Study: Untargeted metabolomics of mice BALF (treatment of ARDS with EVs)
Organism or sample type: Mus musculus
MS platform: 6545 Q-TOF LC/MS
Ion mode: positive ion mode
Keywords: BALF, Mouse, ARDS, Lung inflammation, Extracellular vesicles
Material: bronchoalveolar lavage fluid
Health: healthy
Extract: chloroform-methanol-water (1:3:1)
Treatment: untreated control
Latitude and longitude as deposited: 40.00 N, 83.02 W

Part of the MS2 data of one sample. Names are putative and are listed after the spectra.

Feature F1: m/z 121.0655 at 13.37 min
62.9833/249 | 77.0376/999 C6H5+ (C2H4O lost) | 88.9507/302 | 91.0552/772 C7H7+ (CH2O lost) | 93.0694/937 C7H9+ (CO lost) | 121.0657/100 C8H9O+ precursor
Feature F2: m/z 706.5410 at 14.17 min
89.0603/139 | 103.0765/45 C5H11O2+ | 113.0597/50 C6H9O2+ | 133.0873/123 | 144.0751/55 | 166.0900/62 | 184.0739/999 C5H15NO4P+ | 706.5417/44 C38H77NO8P+ precursor
Feature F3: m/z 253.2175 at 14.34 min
57.0709/464 C4H9+ | 69.0314/225 | 69.0700/820 C5H9+ | 71.0868/407 C5H11+ | 72.0918/221 | 81.0713/232 | 83.0860/640 C6H11+ | 84.9600/321 | 93.0703/279 C7H9+ | 95.0863/999 C7H11+ | 97.0659/226 C6H9O+ | 107.0885/249 | 111.1175/177 C8H15+ | 119.0873/209 | 129.0930/196 | 135.1162/413 C10H15+ | 141.0516/201 | 153.1256/329 | 161.1291/274 | 165.1255/303 | 175.1493/238 C13H19+ (C3H10O2 lost) | 193.1971/278
Feature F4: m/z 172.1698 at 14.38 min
55.0530/29 | 57.0712/124 C4H9+ | 68.9836/24 | 71.0872/147 | 74.0590/45 C3H8NO+ (C7H14 lost) | 84.9604/75 | 88.0749/559 C4H10NO+ (C6H12 lost) | 97.0976/50 | 102.0919/348 C5H12NO+ (C5H10 lost) | 114.0926/74 C6H12NO+ (C4H10 lost) | 128.1417/52 | 130.9465/144 | 152.0418/83 | 154.0015/28 | 172.1698/999 C10H22NO+ precursor
Feature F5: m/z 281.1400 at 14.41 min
55.0557/105 | 57.0314/82 | 61.0290/438 C2H5O2+ | 69.0331/513 C4H5O+ | 75.0433/92 C3H7O2+ | 81.0347/135 C5H5O+ | 81.0724/121 | 83.0509/164 | 85.0242/69 | 85.0628/200 | 91.0388/131 C3H7O3+ | 91.0550/110 C7H7+ | 107.0856/312 C8H11+ | 111.0417/85 | 119.0834/247 | 135.0808/999 C9H11O+ | 139.0010/59 | 147.0657/207 C6H11O4+ | 150.9733/80 | 205.9857/61 | 248.9872/67 | 263.1291/93 C15H19O4+ (H2O lost)

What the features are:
F1 (121.0655): The ion is C8H9O+. Class: Benzene and substituted derivatives.
F2 (706.5410): Fragments are those of a phosphatidylcholine. Mass fits PC 30:0, C38H76NO8P, as [M+H]+.
F3 (253.2175): The ion is C16H29O2+.
F4 (172.1698): Likely formula C10H21NO ([M+H]+, ion C10H22NO+).
Ranked candidates for C10H21NO [M+H]+: 0.30 Decanamide, CCCCCCCCCC(N)=O | 0.03 N-hexylbutanamide, CCCCCCNC(=O)CCC | 0.03 N-octylacetamide, CCCCCCCCNC(C)=O | 0.64 other
F5 (281.1400): The ion is C15H21O5+.
Ranked candidates for C15H22O6 [M+H-H2O]+: 0.18 Cc1ccc(C2OC(CO)C(O)C(C(O)CO)O2)cc1C | 0.08 Cc1ccc(C2OCC(O)C(C(O)C(O)CO)O2)cc1C | 0.74 other
